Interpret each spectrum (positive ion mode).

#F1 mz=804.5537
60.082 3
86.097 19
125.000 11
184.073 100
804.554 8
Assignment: PC 38:7, C46H78NO8P, [M+H]+; phosphatidylcholine by its class-specific fragments. Elutes at 10.1 min.
Peak formulas, by exact mass: 804.554 = C46H79NO8P+ precursor; 184.073 = C5H15NO4P+; 125.000 = C2H6O4P+; 86.097 = C5H12N+

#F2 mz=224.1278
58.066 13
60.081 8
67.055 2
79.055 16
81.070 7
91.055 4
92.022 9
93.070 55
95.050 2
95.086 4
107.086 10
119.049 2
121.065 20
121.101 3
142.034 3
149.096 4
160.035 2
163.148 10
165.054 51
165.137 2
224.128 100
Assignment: Ion formula C12H18NO3+; adduct and structure open. Elutes at 10.1 min.
Chance of each structure for C12H18NO3 [M]+: tyrosine betaine, C[N+](C)(C)C(Cc1ccc(O)cc1)C(=O)O 10%; C[N+](C)(C)CC(OC(=O)O)c1ccccc1 (in silico) 5%; not listed 85%
Peak formulas, by exact mass: 224.128 = C12H18NO3+ precursor; 165.054 = C9H9O3+ (loss of C3H9N); 149.096 = C10H13O+ (loss of C2H5NO2); 121.101 = C9H13+; 121.065 = C8H9O+; 107.086 = C8H11+; 95.086 = C7H11+; 93.070 = C7H9+; 91.055 = C7H7+; 81.070 = C6H9+; 79.055 = C6H7+; 67.055 = C5H7+; 60.081 = C3H10N+; 58.066 = C3H8N+

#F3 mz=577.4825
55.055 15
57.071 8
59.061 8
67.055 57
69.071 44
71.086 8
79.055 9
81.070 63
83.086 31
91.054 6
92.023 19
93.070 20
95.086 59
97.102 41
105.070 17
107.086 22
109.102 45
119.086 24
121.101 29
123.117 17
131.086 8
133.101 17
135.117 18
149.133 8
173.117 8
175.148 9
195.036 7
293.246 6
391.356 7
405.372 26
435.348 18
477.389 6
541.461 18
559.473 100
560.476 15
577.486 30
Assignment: Level 4: C36H65O5+. Elutes at 10.2 min.
Peak formulas, by exact mass: 577.486 = C36H65O5+ precursor; 559.473 = C36H63O4+ (loss of H2O); 541.461 = C36H61O3+ (loss of 2 H2O); 435.348 = C27H47O4+; 405.372 = C27H49O2+; 175.148 = C13H19+; 173.117 = C9H17O3+; 149.133 = C11H17+; 135.117 = C10H15+; 133.101 = C10H13+; 131.086 = C10H11+; 123.117 = C9H15+; 121.101 = C9H13+; 119.086 = C9H11+; 109.102 = C8H13+; 107.086 = C8H11+; 105.070 = C8H9+; 97.102 = C7H13+; 95.086 = C7H11+; 93.070 = C7H9+; 91.054 = C7H7+; 83.086 = C6H11+; 81.070 = C6H9+; 79.055 = C6H7+; 71.086 = C5H11+; 69.071 = C5H9+; 67.055 = C5H7+; 57.071 = C4H9+; 55.055 = C4H7+

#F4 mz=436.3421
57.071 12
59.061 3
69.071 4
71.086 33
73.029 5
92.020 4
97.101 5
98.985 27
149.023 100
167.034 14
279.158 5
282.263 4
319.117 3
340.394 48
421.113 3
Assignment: Ion C26H46NO4+, likely [M+NH4]+ of C26H42O4; structure open. Likely class: Benzene and substituted derivatives. Elutes at 10.2 min.
Chance of each structure for C26H42O4 [M+NH4]+: Diisononyl phthalate, CC(C)CCCCCCOC(=O)c1ccccc1C(=O)OCCCCCCC(C)C 6%; Octyl decyl phthalate, CCCCCCCCCCOC(=O)c1ccccc1C(=O)OCCCCCCCC 4%; bis(3,5,5-trimethylhexyl) benzene-1,4-dicarboxylate, CC(CCOC(=O)c1ccc(C(=O)OCCC(C)CC(C)(C)C)cc1)CC(C)(C)C 3%; bis(3,5,5-trimethylhexyl) benzene-1,3-dicarboxylate, CC(CCOC(=O)c1cccc(C(=O)OCCC(C)CC(C)(C)C)c1)CC(C)(C)C 3%; not listed 84%
Peak formulas, by exact mass: 167.034 = C8H7O4+; 149.023 = C8H5O3+; 97.101 = C7H13+; 73.029 = C3H5O2+; 71.086 = C5H11+; 57.071 = C4H9+

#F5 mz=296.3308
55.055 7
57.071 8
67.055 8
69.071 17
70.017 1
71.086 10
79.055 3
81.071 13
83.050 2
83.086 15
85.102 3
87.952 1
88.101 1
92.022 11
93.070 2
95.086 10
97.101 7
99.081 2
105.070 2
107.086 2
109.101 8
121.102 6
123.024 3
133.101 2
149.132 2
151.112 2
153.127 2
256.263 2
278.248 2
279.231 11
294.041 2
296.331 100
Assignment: Ion formula C20H42N+; adduct and structure open. Elutes at 10.2 min.
Peak formulas, by exact mass: 296.331 = C20H42N+ precursor; 109.101 = C8H13+; 97.101 = C7H13+; 95.086 = C7H11+; 85.102 = C6H13+; 83.086 = C6H11+; 81.071 = C6H9+; 71.086 = C5H11+; 69.071 = C5H9+; 67.055 = C5H7+; 57.071 = C4H9+; 55.055 = C4H7+

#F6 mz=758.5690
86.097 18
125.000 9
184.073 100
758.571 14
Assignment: phosphatidylcholine; PC 34:2; C42H80NO8P; [M+H]+. Only the total of carbons and double bonds is known. Elutes at 10.2 min.
Peak formulas, by exact mass: 758.571 = C42H81NO8P+ precursor; 184.073 = C5H15NO4P+; 125.000 = C2H6O4P+; 86.097 = C5H12N+

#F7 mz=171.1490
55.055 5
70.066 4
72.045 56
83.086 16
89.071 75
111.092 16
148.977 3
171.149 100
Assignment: Ion C9H19N2O+, likely [M+H]+ of C9H18N2O; structure open. Elutes at 10.2 min.
Chance of each structure for C9H18N2O [M+H]+: 3-Cyclohexyl-1,1-dimethylurea, CN(C)C(=O)NC1CCCCC1 28%; not listed 72%
Peak formulas, by exact mass: 171.149 = C9H19N2O+ precursor; 111.092 = C6H11N2+ (loss of C3H8O); 89.071 = C3H9N2O+ (loss of C6H10); 83.086 = C6H11+ (loss of C3H8N2O); 72.045 = C3H6NO+ (loss of C6H13N); 70.066 = C4H8N+; 55.055 = C4H7+

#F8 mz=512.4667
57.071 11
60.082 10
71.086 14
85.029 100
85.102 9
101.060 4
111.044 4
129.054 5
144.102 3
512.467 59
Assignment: Ion formula C31H62NO4+; adduct and structure open. Elutes at 10.2 min.
Peak formulas, by exact mass: 512.467 = C31H62NO4+ precursor; 129.054 = C6H9O3+; 111.044 = C6H7O2+; 85.102 = C6H13+; 85.029 = C4H5O2+; 71.086 = C5H11+; 60.082 = C3H10N+; 57.071 = C4H9+

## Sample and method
Source: Homo sapiens
MS platform: Q-Exactive MS
Study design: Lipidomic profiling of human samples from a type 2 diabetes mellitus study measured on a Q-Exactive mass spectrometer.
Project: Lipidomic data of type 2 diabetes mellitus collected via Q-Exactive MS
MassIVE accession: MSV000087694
